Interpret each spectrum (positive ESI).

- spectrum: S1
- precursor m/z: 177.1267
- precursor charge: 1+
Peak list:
[59.0492, 11] = C3H7O+
[69.0698, 2] = C5H9+
[81.0698, 9] = C6H9+
[83.0854, 5] = C6H11+
[93.0698, 6] = C7H9+
[95.0854, 16] = C7H11+
[107.0854, 21] = C8H11+
[109.1010, 5] = C8H13+
[121.1010, 33] = C9H13+
[131.0854, 5] = C10H11+
[135.0800, 3] = C9H11O+
[135.1165, 15] = C10H15+
[149.0227, 3]
[149.0960, 3] = C10H13O+
[149.1323, 5] = C11H17+
[159.0801, 5]
[159.1165, 9] = C12H15+
[177.1271, 100] = precursor
$$$$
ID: Ion formula C12H17O+; adduct and structure open. (p = 1.00). Eluted at 19.1 min.

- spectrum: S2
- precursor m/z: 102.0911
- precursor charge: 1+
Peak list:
[56.0496, 3] = C3H6N+
[57.0701, 1] = C4H9+
[58.0652, 10] = C3H8N+
[72.0808, 2] = C4H10N+
[74.0600, 16] = C3H8NO+
[74.0963, 17] = C4H12N+
[84.0808, 1] = C5H10N+
[85.0283, 2]
[85.0648, 1] = C5H9O+
[102.0913, 100] = precursor
$$$$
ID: Ion formula C5H12NO+; adduct and structure open. (p = 1.00). Eluted at 19.0 min.

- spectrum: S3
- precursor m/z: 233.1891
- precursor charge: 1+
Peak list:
[95.0854, 16] = C7H11+
[105.0698, 7] = C8H9+
[109.1010, 9] = C8H13+
[113.0959, 27] = C7H13O+
[119.0853, 18] = C9H11+
[121.1009, 8] = C9H13+
[133.1009, 8] = C10H13+
[145.1009, 6] = C11H13+
[159.1164, 10] = C12H15+
[173.1322, 11] = C13H17+
[175.1478, 14] = C13H19+
[177.1272, 15] = C12H17O+
[187.1478, 12] = C14H19+
[189.1634, 11] = C14H21+
[191.1426, 58] = C13H19O+
[215.1425, 12]
[215.1790, 25] = C16H23+
[233.1894, 100] = precursor
$$$$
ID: Ion formula C16H25O+; adduct and structure open. (p = 1.00). Eluted at 19.1 min.

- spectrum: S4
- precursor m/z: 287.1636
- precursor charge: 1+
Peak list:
[95.0854, 4] = C7H11+
[109.1009, 3] = C8H13+
[121.1010, 3] = C9H13+
[145.1010, 3] = C11H13+
[159.1163, 3] = C12H15+
[185.1321, 3] = C14H17+
[213.1268, 3] = C15H17O+
[213.1635, 3] = C16H21+
[227.1425, 5] = C16H19O+
[227.1787, 4]
[241.1579, 7] = C17H21O+
[241.1944, 7]
[255.1368, 3] = C17H19O2+
[259.1685, 25] = C17H23O2+
[269.1527, 15] = C18H21O2+
[269.1890, 10]
[273.1476, 13] = C17H21O3+
[287.1625, 100] = precursor
$$$$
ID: Tentative composition C18H23O3+. (p = 0.81). Eluted at 18.9 min.

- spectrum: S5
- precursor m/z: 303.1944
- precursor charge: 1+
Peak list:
[81.0698, 9] = C6H9+
[95.0854, 11] = C7H11+
[107.0855, 8] = C8H11+
[109.1010, 11] = C8H13+
[121.1011, 8] = C9H13+
[123.1165, 8] = C9H15+
[133.1010, 7] = C10H13+
[135.1164, 8] = C10H15+
[147.1167, 8] = C11H15+
[243.1737, 14] = C17H23O+
[257.1528, 33] = C17H21O2+
[257.1889, 16] = C18H25O+
[271.1675, 20] = C18H23O2+
[285.1473, 26]
[285.1839, 24] = C19H25O2+
[285.2203, 12]
[289.1795, 8] = C18H25O3+
[303.1928, 100] = precursor
$$$$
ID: Ion formula C19H27O3+; adduct and structure open. (p = 1.00). Eluted at 19.0 min.

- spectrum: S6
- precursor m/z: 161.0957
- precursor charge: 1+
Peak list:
[96.9376, 2]
[101.0596, 2]
[105.0698, 6] = C8H9+
[114.9480, 2]
[119.0854, 7] = C9H11+
[129.0546, 2]
[132.9587, 4]
[133.0646, 33] = C9H9O+
[133.1010, 6] = C10H13+
[143.0854, 2] = C11H11+
[146.9741, 6]
[161.0958, 100] = precursor
$$$$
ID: Ion formula C11H13O+; adduct and structure open. (p = 1.00). Eluted at 19.1 min.

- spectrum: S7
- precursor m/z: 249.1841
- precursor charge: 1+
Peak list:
[133.1009, 5] = C10H13+
[150.0672, 7]
[161.0957, 100] = C11H13O+
[176.1192, 10]
[189.1633, 12] = C14H21+
[203.1790, 7] = C15H23+
[231.1738, 16] = C16H23O+
[249.1841, 34] = precursor
$$$$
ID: Tentative composition C16H25O2+. (p = 0.86). Eluted at 19.1 min.

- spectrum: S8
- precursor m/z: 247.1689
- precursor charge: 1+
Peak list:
[81.0698, 9] = C6H9+
[95.0854, 11] = C7H11+
[107.0854, 8] = C8H11+
[119.0853, 9] = C9H11+
[121.1010, 10] = C9H13+
[145.1011, 10] = C11H13+
[147.1165, 11] = C11H15+
[159.1166, 13] = C12H15+
[161.1320, 7] = C12H17+
[173.1321, 10] = C13H17+
[187.1478, 33] = C14H19+
[191.1062, 7] = C12H15O2+
[201.1633, 41] = C15H21+
[205.1218, 13] = C13H17O2+
[205.1582, 16] = C14H21O+
[229.1583, 31] = C16H21O+
[229.1945, 17]
[247.1685, 100] = precursor
$$$$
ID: Ion formula C16H23O2+; adduct and structure open. (p = 0.99). Eluted at 19.1 min.

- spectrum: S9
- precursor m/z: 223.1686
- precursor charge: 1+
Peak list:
[81.0698, 17] = C6H9+
[93.0698, 6] = C7H9+
[95.0854, 15] = C7H11+
[107.0854, 11] = C8H11+
[109.1011, 10] = C8H13+
[121.1010, 12] = C9H13+
[135.1164, 8] = C10H15+
[149.1323, 11] = C11H17+
[161.1322, 14] = C12H17+
[163.1478, 100] = C12H19+
[167.0853, 13]
[177.1635, 46] = C13H21+
[181.1008, 7]
[187.1477, 29] = C14H19+
[195.0802, 10]
[195.1165, 9]
[205.1583, 44] = C14H21O+
[223.1685, 46] = precursor
$$$$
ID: Ion formula C14H23O2+; adduct and structure open. (p = 1.00). Eluted at 18.9 min.

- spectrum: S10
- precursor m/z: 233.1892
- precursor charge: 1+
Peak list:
[95.0854, 8] = C7H11+
[109.1010, 7] = C8H13+
[119.0854, 9] = C9H11+
[121.1010, 6] = C9H13+
[133.1009, 5] = C10H13+
[145.1010, 6] = C11H13+
[147.1167, 5] = C11H15+
[149.1322, 6] = C11H17+
[159.1165, 9] = C12H15+
[173.1322, 10] = C13H17+
[175.1477, 7] = C13H19+
[177.1271, 11] = C12H17O+
[187.1477, 16] = C14H19+
[191.1427, 12] = C13H19O+
[205.1582, 5] = C14H21O+
[215.1425, 16]
[215.1789, 34] = C16H23+
[233.1894, 100] = precursor
$$$$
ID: Ion formula C16H25O+; adduct and structure open. (p = 1.00). Eluted at 18.9 min.

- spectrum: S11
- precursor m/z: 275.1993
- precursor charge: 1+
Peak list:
[95.0854, 12] = C7H11+
[107.0852, 9] = C8H11+
[109.1011, 15] = C8H13+
[121.1009, 10] = C9H13+
[135.0802, 19] = C9H11O+
[135.1164, 8] = C10H15+
[147.1162, 10] = C11H15+
[159.1168, 10] = C12H15+
[173.1323, 11] = C13H17+
[187.1477, 10] = C14H19+
[201.1632, 12] = C15H21+
[215.1790, 26] = C16H23+
[229.1948, 22] = C17H25+
[239.1789, 8] = C18H23+
[243.1372, 8]
[257.1520, 21]
[257.1894, 31] = C18H25O+
[275.1998, 100] = precursor
$$$$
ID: Ion formula C18H27O2+; adduct and structure open. (p = 1.00). Eluted at 19.1 min.

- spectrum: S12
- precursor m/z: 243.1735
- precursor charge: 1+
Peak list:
[57.0699, 4] = C4H9+
[95.0854, 2] = C7H11+
[143.0851, 2] = C11H11+
[157.1010, 2] = C12H13+
[159.1165, 2] = C12H15+
[169.1008, 3] = C13H13+
[171.1165, 3] = C13H15+
[183.1165, 6] = C14H15+
[185.1321, 4] = C14H17+
[186.1398, 2]
[187.1114, 11] = C13H15O+
[197.1320, 3] = C15H17+
[199.1476, 2] = C15H19+
[201.1270, 11] = C14H17O+
[213.1633, 25] = C16H21+
[225.1268, 3]
[225.1632, 7] = C17H21+
[243.1739, 100] = precursor
$$$$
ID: Ion formula C17H23O+; adduct and structure open. (p = 1.00). Eluted at 18.9 min.

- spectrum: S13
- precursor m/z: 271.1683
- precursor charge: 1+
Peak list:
[95.0854, 6] = C7H11+
[109.1010, 5] = C8H13+
[157.1009, 8] = C12H13+
[169.1009, 5] = C13H13+
[171.1164, 7] = C13H15+
[183.1166, 6] = C14H15+
[185.1321, 5] = C14H17+
[197.1320, 9] = C15H17+
[201.0909, 6] = C13H13O2+
[211.1117, 6] = C15H15O+
[211.1478, 21] = C16H19+
[215.1063, 5] = C14H15O2+
[225.1633, 21] = C17H21+
[235.1472, 5] = C18H19+
[243.1738, 23] = C17H23O+
[253.1579, 25] = C18H21O+
[253.1939, 10]
[271.1681, 100] = precursor
$$$$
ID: Ion formula C18H23O2+; adduct and structure open. (p = 0.99). Eluted at 19.1 min.

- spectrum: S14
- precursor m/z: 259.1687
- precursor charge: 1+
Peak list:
[157.1010, 2] = C12H13+
[159.1165, 2] = C12H15+
[171.1165, 2] = C13H15+
[185.1323, 2] = C14H17+
[199.1479, 6] = C15H19+
[213.1634, 7] = C16H21+
[215.0396, 3]
[223.1476, 2] = C17H19+
[231.1737, 2] = C16H23O+
[241.1581, 40] = C17H21O+
[241.1943, 2]
[245.0502, 2]
[259.1682, 100] = precursor
$$$$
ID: Ion formula C17H23O2+; adduct and structure open. (p = 0.99). Eluted at 19.0 min.

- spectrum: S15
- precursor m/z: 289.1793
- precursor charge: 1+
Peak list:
[95.0854, 12] = C7H11+
[107.0853, 8] = C8H11+
[109.1010, 12] = C8H13+
[121.1010, 9] = C9H13+
[133.1009, 8] = C10H13+
[135.1166, 10] = C10H15+
[147.1167, 8] = C11H15+
[159.1165, 9] = C12H15+
[177.0280, 7]
[201.0883, 33]
[229.1944, 16]
[233.0907, 14]
[243.1736, 30] = C17H23O+
[243.2103, 13]
[257.1517, 13] = C17H21O2+
[271.1682, 54] = C18H23O2+
[271.2045, 25]
[289.1774, 100] = precursor
$$$$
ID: Ion formula C18H25O3+; adduct and structure open. (p = 0.98). Eluted at 19.0 min.

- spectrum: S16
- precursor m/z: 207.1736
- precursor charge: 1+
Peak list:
[81.0698, 9] = C6H9+
[95.0854, 14] = C7H11+
[107.0854, 9] = C8H11+
[109.1009, 12] = C8H13+
[119.0853, 13] = C9H11+
[121.1009, 10] = C9H13+
[123.0803, 10] = C8H11O+
[123.1164, 8] = C9H15+
[133.1009, 16] = C10H13+
[135.1166, 9] = C10H15+
[147.1166, 20] = C11H15+
[149.1321, 13] = C11H17+
[151.1116, 8] = C10H15O+
[161.1322, 14] = C12H17+
[163.1476, 9] = C12H19+
[175.0152, 10]
[189.1634, 47] = C14H21+
[207.1739, 100] = precursor
$$$$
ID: Ion formula C14H23O+; adduct and structure open. (p = 1.00). Eluted at 18.9 min.

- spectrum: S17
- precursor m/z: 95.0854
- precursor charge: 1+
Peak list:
[55.0543, 10] = C4H7+
[67.0542, 53] = C5H7+
[93.0697, 10]
[95.0854, 100] = precursor
$$$$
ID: Ion formula C7H11+; adduct and structure open. Possibly formed in the source. (p = 1.00). Eluted at 18.9 min.

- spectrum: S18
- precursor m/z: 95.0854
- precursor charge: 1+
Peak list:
[55.0543, 12] = C4H7+
[67.0542, 51] = C5H7+
[93.0697, 10]
[95.0854, 100] = precursor
$$$$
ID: Ion formula C7H11+; adduct and structure open. (p = 1.00). Eluted at 19.1 min.
Ranked candidates for C7H12O [M+H-H2O]+: 2E,4Z-Heptadien-1-ol, CCC=CC=CCO: 11%; not listed: 89%

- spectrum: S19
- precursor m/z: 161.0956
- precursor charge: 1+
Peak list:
[59.0492, 1] = C3H7O+
[81.0697, 1] = C6H9+
[91.0542, 2] = C7H7+
[96.9374, 2]
[101.0596, 10]
[105.0697, 10] = C8H9+
[114.9480, 1]
[117.0695, 1] = C9H9+
[119.0853, 9] = C9H11+
[128.9766, 4]
[129.0543, 8]
[132.9585, 3]
[133.0645, 5] = C9H9O+
[133.1009, 14] = C10H13+
[143.0853, 2] = C11H11+
[146.0724, 1]
[146.9741, 5]
[161.0958, 100] = precursor
$$$$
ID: Ion formula C11H13O+; adduct and structure open. (p = 0.96). Eluted at 18.9 min.

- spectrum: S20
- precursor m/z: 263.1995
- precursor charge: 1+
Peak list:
[81.0698, 13] = C6H9+
[95.0853, 19] = C7H11+
[107.0854, 14] = C8H11+
[109.1010, 21] = C8H13+
[121.1010, 16] = C9H13+
[123.1165, 13] = C9H15+
[133.1008, 14] = C10H13+
[135.1167, 14] = C10H15+
[147.1167, 15] = C11H15+
[149.1325, 15] = C11H17+
[189.1636, 17] = C14H21+
[203.1790, 33] = C15H23+
[217.1583, 16] = C15H21O+
[217.1945, 23] = C16H25+
[227.1789, 14] = C17H23+
[245.1532, 22]
[245.1894, 41] = C17H25O+
[263.1999, 100] = precursor
$$$$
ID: Ion formula C17H27O2+; adduct and structure open. (p = 0.99). Eluted at 19.0 min.

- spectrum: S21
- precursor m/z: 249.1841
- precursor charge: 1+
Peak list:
[57.0700, 4] = C4H9+
[95.0854, 3] = C7H11+
[107.0853, 3] = C8H11+
[109.1011, 3] = C8H13+
[119.0854, 3] = C9H11+
[121.1010, 3] = C9H13+
[133.1009, 4] = C10H13+
[135.1164, 2] = C10H15+
[147.1164, 3] = C11H15+
[149.1322, 2] = C11H17+
[161.0958, 6] = C11H13O+
[175.1478, 4] = C13H19+
[189.1634, 13] = C14H21+
[193.1219, 32] = C12H17O2+
[203.1790, 7] = C15H23+
[213.1632, 2] = C16H21+
[231.1738, 21] = C16H23O+
[249.1842, 100] = precursor
$$$$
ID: Ion formula C16H25O2+; adduct and structure open. (p = 1.00). Eluted at 18.9 min.

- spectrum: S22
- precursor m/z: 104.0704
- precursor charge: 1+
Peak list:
[56.0496, 100] = C3H6N+
[58.0652, 30] = C3H8N+
[60.0808, 17] = C3H10N+
[72.0442, 13] = C3H6NO+
[74.0599, 5] = C3H8NO+
[86.0600, 16] = C4H8NO+
[104.0705, 37] = precursor
$$$$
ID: Ion formula C4H10NO2+; adduct and structure open. (p = 1.00). Eluted at 19.0 min.

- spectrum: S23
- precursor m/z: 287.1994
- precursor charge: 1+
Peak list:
[95.0854, 9] = C7H11+
[109.1011, 8] = C8H13+
[159.1166, 9] = C12H15+
[171.1165, 6] = C13H15+
[173.1321, 7] = C13H17+
[185.1319, 7] = C14H17+
[199.1478, 6] = C15H19+
[213.1270, 7] = C15H17O+
[213.1633, 9] = C16H21+
[227.1427, 8] = C16H19O+
[227.1789, 12] = C17H23+
[241.1584, 18] = C17H21O+
[241.1946, 18] = C18H25+
[259.1686, 33] = C17H23O2+
[269.1528, 32]
[269.1892, 20] = C19H25O+
[273.1478, 14]
[287.1990, 100] = precursor
$$$$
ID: Ion formula C19H27O2+; adduct and structure open. (p = 0.99). Eluted at 19.0 min.

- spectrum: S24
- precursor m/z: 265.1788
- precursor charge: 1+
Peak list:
[81.0697, 14] = C6H9+
[95.0854, 23] = C7H11+
[109.1010, 19] = C8H13+
[119.0852, 21] = C9H11+
[125.0958, 23] = C8H13O+
[135.1168, 14] = C10H15+
[147.1166, 16] = C11H15+
[173.0595, 35]
[177.0905, 15] = C11H13O2+
[187.1475, 17] = C14H19+
[201.1633, 14] = C15H21+
[205.1220, 22] = C13H17O2+
[205.1582, 28] = C14H21O+
[219.1740, 35] = C15H23O+
[233.1525, 15] = C15H21O2+
[247.1466, 17]
[247.1686, 67] = C16H23O2+
[265.1785, 100] = precursor
$$$$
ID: Ion formula C16H25O3+; adduct and structure open. (p = 0.99). Eluted at 18.9 min.

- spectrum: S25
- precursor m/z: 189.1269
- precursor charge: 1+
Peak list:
[81.0698, 6] = C6H9+
[93.0698, 4] = C7H9+
[95.0854, 9] = C7H11+
[105.0697, 8] = C8H9+
[107.0853, 6] = C8H11+
[109.1011, 3] = C8H13+
[119.0853, 20] = C9H11+
[133.1010, 23] = C10H13+
[143.0853, 8] = C11H11+
[145.1010, 9] = C11H13+
[147.1165, 25] = C11H15+
[156.0931, 3] = C12H12+•
[160.1244, 6] = C12H16+•
[161.0956, 3] = C11H13O+
[161.1322, 32] = C12H17+
[171.0800, 3]
[171.1165, 15] = C13H15+
[189.1269, 100] = precursor
$$$$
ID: Ion formula C13H17O+; adduct and structure open. (p = 1.00). Eluted at 19.1 min.

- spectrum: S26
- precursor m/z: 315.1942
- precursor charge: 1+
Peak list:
[81.0698, 4] = C6H9+
[95.0854, 5] = C7H11+
[109.1011, 4] = C8H13+
[121.1011, 5] = C9H13+
[123.1166, 4] = C9H15+
[133.1009, 4] = C10H13+
[147.0801, 5] = C10H11O+
[161.0955, 8] = C11H13O+
[187.1115, 37] = C13H15O+
[251.1786, 7] = C19H23+
[255.1736, 6] = C18H23O+
[269.1893, 23] = C19H25O+
[279.1732, 4] = C20H23O+
[283.1689, 14] = C19H23O2+
[297.1843, 31] = C20H25O2+
[297.2194, 5]
[301.1794, 8] = C19H25O3+
[315.1933, 100] = precursor
$$$$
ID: Ion formula C20H27O3+; adduct and structure open. (p = 1.00). Eluted at 19.1 min.

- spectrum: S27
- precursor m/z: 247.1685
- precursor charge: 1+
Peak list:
[95.0853, 5] = C7H11+
[119.0853, 11] = C9H11+
[127.0751, 11] = C7H11O2+
[145.1009, 10] = C11H13+
[147.1165, 21] = C11H15+
[159.1165, 7] = C12H15+
[161.0956, 6] = C11H13O+
[185.1324, 5] = C14H17+
[187.1477, 38] = C14H19+
[189.1270, 5] = C13H17O+
[191.1062, 15] = C12H15O2+
[201.1634, 19] = C15H21+
[203.1427, 5] = C14H19O+
[204.1504, 10] = C14H20O+•
[205.1219, 54] = C13H17O2+
[205.1582, 53] = C14H21O+
[229.1581, 19] = C16H21O+
[247.1684, 100] = precursor
$$$$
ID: Ion formula C16H23O2+; adduct and structure open. (p = 0.99) May be an in-source fragment of S24. Eluted at 18.9 min.

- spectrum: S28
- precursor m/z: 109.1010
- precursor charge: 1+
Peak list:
[55.0543, 5] = C4H7+
[67.0542, 63] = C5H7+
[79.0540, 5] = C6H7+
[81.0698, 24] = C6H9+
[94.0412, 4]
[107.0855, 4]
[109.1010, 100] = precursor
$$$$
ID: Ion formula C8H13+; adduct and structure open. (p = 1.00). Eluted at 19.1 min.

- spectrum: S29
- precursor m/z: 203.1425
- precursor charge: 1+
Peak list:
[81.0697, 4] = C6H9+
[95.0854, 6] = C7H11+
[105.0697, 3] = C8H9+
[107.0853, 3] = C8H11+
[109.1010, 4] = C8H13+
[119.0854, 6] = C9H11+
[121.1009, 4] = C9H13+
[133.0645, 16] = C9H9O+
[133.1010, 8] = C10H13+
[147.1165, 11] = C11H15+
[157.1009, 4] = C12H13+
[161.0958, 26] = C11H13O+
[161.1321, 5] = C12H17+
[175.1115, 6] = C12H15O+
[175.1478, 3] = C13H19+
[185.0959, 6]
[185.1322, 7] = C14H17+
[203.1426, 100] = precursor
$$$$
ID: Ion formula C14H19O+; adduct and structure open. (p = 1.00). Eluted at 18.9 min.

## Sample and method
Acquired on: Q Exactive HF
Material: river surface water
Extract: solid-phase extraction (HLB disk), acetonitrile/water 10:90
Method: LC-HRMS Q Exactive HF, positive mode
Setting: river, Luxembourg monitoring
Title: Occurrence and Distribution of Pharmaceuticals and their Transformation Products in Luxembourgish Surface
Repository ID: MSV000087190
